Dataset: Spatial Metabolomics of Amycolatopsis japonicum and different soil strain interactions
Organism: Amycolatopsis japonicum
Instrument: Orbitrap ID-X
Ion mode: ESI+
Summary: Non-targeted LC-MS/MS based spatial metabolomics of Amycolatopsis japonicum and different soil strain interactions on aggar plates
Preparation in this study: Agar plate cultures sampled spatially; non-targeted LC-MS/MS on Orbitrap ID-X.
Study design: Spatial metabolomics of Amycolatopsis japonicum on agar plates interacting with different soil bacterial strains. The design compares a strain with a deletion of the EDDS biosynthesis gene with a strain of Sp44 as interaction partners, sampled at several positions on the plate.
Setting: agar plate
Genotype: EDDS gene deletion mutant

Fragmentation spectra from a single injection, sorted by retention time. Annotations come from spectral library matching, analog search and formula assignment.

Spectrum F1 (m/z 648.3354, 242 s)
Tall: m/z 173.1286 [C8H17N2O2+] 263.1389 [C14H19N2O3+] 315.1665 [C13H23N4O5+]
Medium: m/z 87.0552 [C3H7N2O+] 158.0923 [C6H12N3O2+] 186.0874 [C7H12N3O3+] 201.1233 [C9H17N2O3+] 313.1507 [C13H21N4O5+] 334.1761 358.2083 [C15H28N5O5+] 368.1923 386.2033 [C16H28N5O6+]
Short: m/z 141.0659 [C6H9N2O2+] 269.1248
C30H46N7O9+; most likely C30H45N7O9 as [M+H]+. No structure assigned. Estimated probability 0.99.
Possible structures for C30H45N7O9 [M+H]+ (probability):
  12% CC(NC(=O)C(CC(N)=O)NC(=O)C(NC(=O)C(N)C(C)O)C(C)C)C(=O)N1CCCC1C(=O)NC(Cc1ccccc1)C(=O)O (in silico)
  88% something else

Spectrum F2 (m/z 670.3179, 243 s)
Tall: m/z 213.1236 [C10H17N2O3+] 214.1265
Medium: m/z 86.0960 [C5H12N+] 116.0703 [C5H10NO2+] 213.0693 [C17H9+] 214.0725 241.0639 242.0676 [C11H8N5O2+] 367.2330 466.3057 [C28H40N3O3+] 479.2242 523.2490 670.3196 [C30H45N7NaO9+ precursor]
Short: m/z 626.2921
C30H45N7NaO9+; most likely C30H45N7O9 as [M+Na]+. No structure assigned. This ion alone may not settle the call. Estimated probability 0.92.

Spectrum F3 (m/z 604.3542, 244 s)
Tall: m/z 87.0438 [C4H7O2+] 89.0595 [C4H9O2+] 99.0439 [C5H7O2+] 133.0858 [C6H13O3+]
Medium: m/z 83.0489 [C5H7O+] 111.0438 [C6H7O2+] 125.0594 [C7H9O2+] 131.0707 [C6H11O3+] 155.0703 [C8H11O3+] 173.0811 [C8H13O4+] 177.1126 [C8H17O4+] 305.1617 349.1844 587.3282 [C26H51O14+ (NH3 lost)]
C26H54NO14+; most likely C26H50O14 as [M+NH4]+. No structure assigned. Estimated probability 0.97.

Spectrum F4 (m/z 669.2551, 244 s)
Tall: m/z 213.1234 [C10H17N2O3+]
Medium: m/z 116.0702 [C5H10NO2+] 213.0693 241.0644
Short: m/z 185.0917 328.1508 439.1289
Ion formula C28H41N6O11S+; adduct and structure open. Estimated probability 0.94.

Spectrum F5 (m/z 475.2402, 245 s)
Tall: m/z 201.1233 [C9H17N2O3+]
Medium: m/z 86.0961 [C5H12N+] 132.1018 [C6H14NO2+] 141.1022 [C7H13N2O+] 183.1131 [C9H15N2O2+] 229.1189 [C10H17N2O4+] 247.1292 [C10H19N2O5+]
Short: m/z 70.0649 88.0388 [C3H6NO2+] 156.1017 [C8H14NO2+] 187.1084 212.0921 [C10H14NO4+] 231.0969 344.1447 [C14H22N3O7+]
C20H35N4O9+; most likely C20H34N4O9 as [M+H]+. No structure assigned. Likely class: Polypeptides. Estimated probability 0.99.

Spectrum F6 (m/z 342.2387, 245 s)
Tall: m/z 70.0649 [C4H8N+] 229.1550 [C11H21N2O3+]
Medium: m/z 86.0963 [C5H12N+] 98.0596 [C5H8NO+] 183.1488 [C10H19N2O+]
Short: m/z 137.1061 278.8510
C17H31N3O4, seen as [M+H]+. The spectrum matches diprotin A, CCC(C)C(N)C(=O)N1CCCC1C(=O)NC(C(=O)O)C(C)CC (MSI level 2). Regioisomers cannot be ruled out by MS2.

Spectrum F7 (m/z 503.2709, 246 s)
Tall: m/z 72.0805 [C4H10N+] 86.0962 [C5H12N+] 259.0924 [C10H15N2O6+]
Medium: m/z 73.0836 84.0443 [C4H6NO+] 102.0550 [C4H8NO2+] 132.1017 [C6H14NO2+] 195.0766 [C9H11N2O3+] 213.0880 231.0981 [C9H15N2O5+] 241.0819 [C10H13N2O5+] 245.1867 254.1508 [C14H22O4+•] 255.1522
C22H39N4O9+; most likely C22H38N4O9 as [M+H]+. No structure assigned. Likely class: Polypeptides. Estimated probability 0.97.

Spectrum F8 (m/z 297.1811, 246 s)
Tall: m/z 183.1129 [C9H15N2O2+] 297.1814 [C15H25N2O4+ precursor]
Medium: m/z 111.0914 [C6H11N2+] 137.1074 [C8H13N2+] 152.1069 [C9H14NO+] 195.1130 [C10H15N2O2+] 251.1756 [C14H23N2O2+ (CH2O2 lost)]
Short: m/z 69.0698 73.0283 136.0752 [C8H10NO+] 154.1230 191.0655 192.9204 275.2624
Ion formula C15H25N2O4+; adduct and structure open. Estimated probability 0.99.

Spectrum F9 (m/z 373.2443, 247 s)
Tall: m/z 86.0962 [C5H12N+] 143.1179 [C7H15N2O+] 157.1334 [C8H17N2O+]
Medium: m/z 75.0551 [C2H7N2O+] 132.1019 [C6H14NO2+] 171.1127 [C8H15N2O2+] 185.1286 [C9H17N2O2+] 189.1235 [C8H17N2O3+] 203.1392 [C9H19N2O3+] 242.1498 [C11H20N3O3+]
Short: m/z 69.0695 70.0649 [C4H8N+] 120.0805 169.1339
C17H33N4O5+; most likely C17H32N4O5 as [M+H]+. No structure assigned. Estimated probability 0.98.

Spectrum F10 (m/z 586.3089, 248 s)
Tall: m/z 229.1548 [C11H21N2O3+]
Medium: m/z 86.0963 [C5H12N+] 185.0921 [C8H13N2O3+] 197.1284 [C10H17N2O2+] 213.0871 [C9H13N2O4+] 215.1391 [C10H19N2O3+] 344.1813 [C15H26N3O6+]
Short: m/z 88.0393 [C3H6NO2+] 116.0705 129.0657 225.1235 [C11H17N2O3+] 309.1447 326.1713 340.1502 [C15H22N3O6+]
C26H44N5O10+; most likely C26H43N5O10 as [M+H]+. No structure assigned. Estimated probability 0.99.

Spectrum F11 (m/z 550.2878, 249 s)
Tall: m/z 120.0807 [C8H10N+] 191.1179 [C11H15N2O+] 219.1137
Medium: m/z 86.0962 [C5H12N+] 102.0546 [C4H8NO2+] 132.1020 [C6H14NO2+] 155.0814 [C7H11N2O2+] 173.0935 201.0871 [C8H13N2O4+] 203.1395 [C9H19N2O3+] 241.0072 348.1558 [C17H22N3O5+] 390.4623 419.1942
C26H40N5O8+; most likely C26H39N5O8 as [M+H]+. No structure assigned. Estimated probability 0.99.

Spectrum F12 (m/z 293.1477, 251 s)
Tall: m/z 134.0963 [C9H12N+] 138.0524 [C5H9NNaO2+] 196.0943 [C8H15NNaO3+ (C5H7NO lost)] 293.1482 [C13H22N2NaO4+ precursor]
Short: m/z 70.0647 [C4H8N+] 123.9855
C13H22N2NaO4+; most likely C13H22N2O4 as [M+Na]+. No structure assigned. Likely class: Carboxylic acids and derivatives. Estimated probability 0.99.

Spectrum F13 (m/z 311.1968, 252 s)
Tall: m/z 97.0756 [C5H9N2+] 211.1437 [C11H19N2O2+] 311.1966 [C16H27N2O4+ precursor]
Medium: m/z 197.1280 [C10H17N2O2+]
Short: m/z 59.8960 70.0648 [C4H8N+] 109.0755 [C6H9N2+] 149.1149 151.1223 [C9H15N2+] 165.1378 [C10H17N2+] 265.1908 [C15H25N2O2+ (CH2O2 lost)]
Best ion formula, uncertain: C16H27N2O4+. Estimated probability 0.53.

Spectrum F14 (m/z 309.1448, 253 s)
Tall: m/z 81.0333 [C5H5O+] 175.0869 [C10H11N2O+]
Medium: m/z 69.0333 [C4H5O+] 71.0490 [C4H7O+] 99.0439 [C5H7O2+] 134.0957 [C9H12N+] 159.0912 [C10H11N2+] 237.0648 291.1351
Short: m/z 70.0204 126.1389 277.8843
C15H21N2O5+; most likely C15H20N2O5 as [M+H]+. No structure assigned. Likely class: Diazanaphthalenes. Estimated probability 0.94.
Possible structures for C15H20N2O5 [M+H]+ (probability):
  44% Cc1cc2ncc(=O)n(CC(O)C(O)C(O)CO)c2cc1C
  56% something else

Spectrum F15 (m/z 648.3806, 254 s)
Tall: m/z 87.0439 [C4H7O2+] 89.0596 [C4H9O2+] 99.0439 [C5H7O2+] 133.0860 [C6H13O3+]
Medium: m/z 83.0489 [C5H7O+] 111.0439 [C6H7O2+] 125.0601 [C7H9O2+] 155.0704 [C8H11O3+] 173.0808 [C8H13O4+] 177.1123 [C8H17O4+] 199.0954 [C10H15O4+] 239.1496 [C10H23O6+] 631.3572
Short: m/z 131.0701 [C6H11O3+]
C28H58NO15+; most likely C28H54O15 as [M+NH4]+. No structure assigned. Estimated probability 0.96.
Possible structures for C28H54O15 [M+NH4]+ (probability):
  14% OCCOCCOCCOCCOCCOCCOC1COC2C(OCCOCCOCCOCCOCCO)COC12 (in silico)
  86% something else

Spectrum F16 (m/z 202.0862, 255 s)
Tall: m/z 55.0177 [C3H3O+] 91.0540 [C7H7+] 103.0541 [C8H7+ (C4H5NO2 lost)] 120.0807 [C8H10N+ (C4H2O2 lost)]
Medium: m/z 118.0654 [C8H8N+ (C4H4O2 lost)] 129.0696 [C10H9+ (C2H3NO2 lost)] 146.0600 [C9H8NO+ (C3H4O lost)] 156.0809 [C11H10N+ (CH2O2 lost)] 157.0650 [C11H9O+ (CH3NO lost)] 174.0911 [C11H12NO+ (CO lost)] 184.0759 [C12H10NO+ (H2O lost)] 202.0863 [C12H12NO2+ precursor]
Short: m/z 102.0909 132.0806 [C9H10N+ (C3H2O2 lost)]
Ion formula C12H12NO2+; adduct and structure open. Estimated probability 1.00.

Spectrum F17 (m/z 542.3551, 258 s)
Tall: m/z 217.1185 [C9H17N2O4+] 229.1550 [C11H21N2O3+]
Medium: m/z 72.0807 [C4H10N+] 84.0807 [C5H10N+] 86.0961 [C5H12N+] 99.9286 120.0810 [C8H10N+] 173.9992 185.1652 [C10H21N2O+] 213.1599 [C11H21N2O2+] 330.2027 [C15H28N3O5+] 349.1418 480.1815
C26H48N5O7+; most likely C26H47N5O7 as [M+H]+. No structure assigned. Estimated probability 0.97.

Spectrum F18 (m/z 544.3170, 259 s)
Tall: m/z 183.1491 [C10H19N2O+] 211.1440 [C11H19N2O2+] 360.1946 [C16H30N3O4S+]
Medium: m/z 86.0962 [C5H12N+] 157.1331 [C8H17N2O+] 263.1421 282.1811 [C14H24N3O3+]
Short: m/z 141.1023 169.0967 185.1284 367.2720 431.2314
C25H46N5O6S+; most likely C25H45N5O6S as [M+H]+. No structure assigned. Estimated probability 0.99.
Possible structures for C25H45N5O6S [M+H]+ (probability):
  5% CCC(C)C(N)C(=O)NC(C)C(=O)N1CCCC1C(=O)NC(C(=O)NC(CCSC)C(=O)O)C(C)CC (in silico)
  4% CCC(C)C(N)C(=O)NC(C)C(=O)N1CCCC1C(=O)NC(CC(C)C)C(=O)NC(CCSC)C(=O)O (in silico)
  3% CSCCC(NC(=O)C(CC(C)C)NC(=O)C1CCCN1C(=O)C(C)NC(=O)C(N)CC(C)C)C(=O)O (in silico)
  88% something else

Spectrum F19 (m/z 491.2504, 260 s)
Tall: m/z 70.0653 [C4H8N+] 263.1408 [C17H17N3+•]
Medium: m/z 86.0968 [C5H12N+] 120.0815 [C8H10N+] 213.0874 [C9H13N2O4+] 229.1556
Short: m/z 116.0704 136.0754 [C8H10NO+] 185.0925 [C8H13N2O3+] 217.1353 275.1882 402.0203 414.9080
C24H35N4O7+; most likely C24H34N4O7 as [M+H]+. No structure assigned. Estimated probability 0.97.
Possible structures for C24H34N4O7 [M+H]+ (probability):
  17% CC(C)C(NC(=O)C(N)CCC(=O)O)C(=O)N1CCCC1C(=O)NC(Cc1ccccc1)C(=O)O (in silico)
  10% CCC(C)C(NC(=O)C(N)CC(=O)O)C(=O)N1CCCC1C(=O)NC(Cc1ccccc1)C(=O)O
  73% something else

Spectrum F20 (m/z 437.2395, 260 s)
Tall: m/z 74.0598 [C3H8NO+] 143.1178 [C7H15N2O+] 166.0864 [C9H12NO2+] 267.1341 [C13H19N2O4+]
Medium: m/z 75.0550 [C2H7N2O+] 86.0962 [C5H12N+] 120.0806 [C8H10N+] 171.1130 [C8H15N2O2+] 221.1289 [C12H17N2O2+] 249.1238 [C13H17N2O3+] 272.1612
Short: m/z 72.0804 84.0807 199.1440 [C10H19N2O2+]
C21H33N4O6+; most likely C21H32N4O6 as [M+H]+. No structure assigned. Estimated probability 0.98.
Possible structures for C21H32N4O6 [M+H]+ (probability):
  13% CC(C)CC(NC(=O)CN)C(=O)NC(C(=O)NC(Cc1ccccc1)C(=O)O)C(C)O (in silico)
  87% something else
